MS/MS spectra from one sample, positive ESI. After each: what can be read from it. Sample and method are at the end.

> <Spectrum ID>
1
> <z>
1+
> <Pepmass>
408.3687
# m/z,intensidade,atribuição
57.0704,54,C4H9+
71.0858,23,C5H11+
73.0288,6,C3H5O2+
85.1015,17,C6H13+
89.0598,100,
107.0702,9,C4H11O3+
133.0860,51,
151.0967,8,C6H15O4+
156.1386,24,C9H18NO+
177.1127,9,
195.1229,87,C8H19O5+
391.3428,7,C22H47O5+ loss of NH3
Call: Composition C22H50NO5+; not identified further. Observed at 160 s.

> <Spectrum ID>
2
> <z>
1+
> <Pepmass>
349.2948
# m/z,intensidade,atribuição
57.0705,16,C4H9+
62.0639,6,
80.9479,36,
82.9452,8,
85.1015,17,C6H13+
89.0596,100,
133.0860,15,
195.1224,17,C8H19O5+
Call: Composition C19H41O5+; not identified further. Another ion of the same compound would help confirm this. Observed at 539 s.

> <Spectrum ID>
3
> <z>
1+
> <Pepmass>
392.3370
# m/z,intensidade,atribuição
57.0704,18,C4H9+
71.0859,17,C5H11+
73.0287,100,C3H5O2+
85.1012,10,C6H13+
89.0598,23,
133.0858,10,
149.0233,19,
151.0967,33,C6H15O4+
161.0813,6,C7H13O4+
179.0914,13,C7H15O5+
Call: C21H46NO5+; most likely C21H42O5 as [M+NH4]+. No structure assigned. Observed at 578 s.
Candidates for C21H42O5 [M+NH4]+, with the chance of each: 0.19 CCCCCCCCCCCCCCOCCOCCOCCOC=O (in silico); 0.81 none of these

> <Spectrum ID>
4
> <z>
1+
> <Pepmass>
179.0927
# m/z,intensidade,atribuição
68.0498,4,
69.0451,2,
73.0287,9,
95.0605,24,C5H7N2+ loss of C3H4N2O
110.0712,3,
120.0559,4,
137.0823,100,C6H9N4+ loss of C2H2O
138.0863,4,
161.0822,2,
179.0928,17,precursor
Call: Composition C8H11N4O+; not identified further. Observed at 720 s.

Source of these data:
Mass spectrometer: Q Exactive
Sample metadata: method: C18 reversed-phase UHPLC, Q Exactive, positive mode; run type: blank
Study: EMP 500 Metabolomics
Tags: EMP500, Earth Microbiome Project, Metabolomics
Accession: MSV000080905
